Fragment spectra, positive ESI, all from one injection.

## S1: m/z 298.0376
84.0446	27	C4H6NO+
88.0395	22	C3H6NO2+
130.0500	79	C5H8NO3+
168.9956	100	C7H5O3S+
Assignment: Ion formula C12H12NO6S+; adduct and structure open. Another ion of the same compound would help confirm this. Retention 1.8 min.

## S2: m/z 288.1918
86.0603	16	C4H8NO+
86.0966	65	C5H12N+
118.0864	13	C5H12NO2+
129.1024	100	C6H13N2O+
132.1021	14	C6H14NO2+
143.1181	92	C7H15N2O+
157.0975	25	C7H13N2O2+
171.1130	27	C8H15N2O2+
175.1073	3
189.1236	2
Assignment: Ion C13H26N3O4+, likely [M+H]+ of C13H25N3O4; structure open. Retention 1.8 min.
Candidates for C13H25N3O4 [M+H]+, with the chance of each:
- Gly-Val-Leu, CC(C)CC(NC(=O)C(NC(=O)CN)C(C)C)C(=O)O (0.10)
- Gly-Leu-Val, CC(C)CC(NC(=O)CN)C(=O)NC(C(=O)O)C(C)C (0.08)
- Leu-Gly-Val, CC(C)CC(N)C(=O)NCC(=O)NC(C(=O)O)C(C)C (0.07)
- Gly-Ile-Val, CCC(C)C(NC(=O)CN)C(=O)NC(C(=O)O)C(C)C (0.06)
- Gly-Val-Ile, CCC(C)C(NC(=O)C(NC(=O)CN)C(C)C)C(=O)O (0.05)
- none of these (0.64)

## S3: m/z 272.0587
84.0446	11	C4H6NO+
88.0395	10	C3H6NO2+
130.0500	43	C5H8NO3+
141.0005	100	C6H5O2S+
149.0058	30	C8H5OS+
162.0221	5	C5H8NO3S+
167.0163	57	C8H7O2S+
184.0429	6	C8H10NO2S+ (C3H4O3 lost)
213.0218	60	C9H9O4S+ (C2H5NO lost)
230.0484	33	C9H12NO4S+ (C2H2O lost)
Assignment: Ion C11H14NO5S+; neutral C11H13NO5S, RDBE 6; structure open. Retention 1.9 min.

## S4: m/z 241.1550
82.0654	6	C5H8N+
97.0649	2
100.0758	58	C5H10NO+
111.0442	34	C6H7O2+
128.0707	100	C6H10NO2+
178.1228	9	C11H16NO+ (CH5NO2 lost)
206.1178	17	C12H16NO2+ (H2O + NH3 lost)
223.1445	5	C12H19N2O2+ (H2O lost)
224.1284	12	C12H18NO3+ (NH3 lost)
Assignment: Ion formula C12H21N2O3+; adduct and structure open. Retention 1.9 min.

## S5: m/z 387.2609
86.0966	85	C5H12N+
143.1181	25	C7H15N2O+
171.1130	26	C8H15N2O2+
171.1496	13	C9H19N2O+
175.1080	65	C7H15N2O3+
185.1651	100	C10H21N2O+
199.1443	7	C10H19N2O2+
213.1600	65	C11H21N2O2+
217.1551	23	C10H21N2O3+
270.1805	7	C13H24N3O3+
Assignment: Ion C18H35N4O5+, likely [M+H]+ of C18H34N4O5; structure open. Class: Polypeptides. Retention 1.9 min.

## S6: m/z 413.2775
86.0967	18	C5H12N+
171.1494	9	C9H19N2O+
187.1080	66	C8H15N2O3+
199.1444	4
199.1800	7	C11H23N2O+
215.1395	100	C10H19N2O3+
Assignment: Ion C20H37N4O5+, likely [M+H]+ of C20H36N4O5; structure open. Class: Polypeptides. Retention 1.9 min.

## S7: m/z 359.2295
86.0966	100	C5H12N+
117.1024	14	C5H13N2O+
131.1181	16	C6H15N2O+
143.1179	10	C7H15N2O+
171.1131	9	C8H15N2O2+
197.1287	19	C10H17N2O2+
201.1235	28	C9H17N2O3+
228.1346	27	C10H18N3O3+
242.1500	32	C11H20N3O3+
314.2068	19	C15H28N3O4+ (CH3NO lost)
Assignment: Ion C16H31N4O5+, likely [M+H]+ of C16H30N4O5; structure open. Class: Carboxylic acids and derivatives. Retention 1.9 min.
Candidates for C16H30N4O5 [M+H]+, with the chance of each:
- Ile-Gln-Val, CCC(C)C(N)C(=O)NC(CCC(N)=O)C(=O)NC(C(=O)O)C(C)C (0.18)
- Leu-Gln-Val, CC(C)CC(N)C(=O)NC(CCC(N)=O)C(=O)NC(C(=O)O)C(C)C (0.11)
- none of these (0.71)

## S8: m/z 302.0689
84.0446	6	C4H6NO+
88.0394	6	C3H6NO2+
130.0500	20	C5H8NO3+
162.0221	47	C5H8NO3S+
165.0006	18	C8H5O2S+
171.0112	100	C7H7O3S+
197.0267	27	C9H9O3S+
225.0219	18	C10H9O4S+ (C2H7NO2 lost)
243.0322	7	C10H11O5S+ (C2H5NO lost)
260.0586	7	C10H14NO5S+ (C2H2O lost)
Assignment: Ion C12H16NO6S+, likely [M+H]+ of C12H15NO6S; structure open. Class: Carboxylic acids and derivatives. Retention 1.9 min.

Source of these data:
Source: Amycolatopsis
Mass spectrometer: Q-Exactive
Preparation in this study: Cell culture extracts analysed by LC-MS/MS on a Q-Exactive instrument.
Study design: Non-targeted MS/MS profiling of extracts from Amycolatopsis cell cultures, with blank runs included.
Material: cell culture extract
Method: Q-Exactive LC-MS/MS
Study: Amycolatopsis Extracts
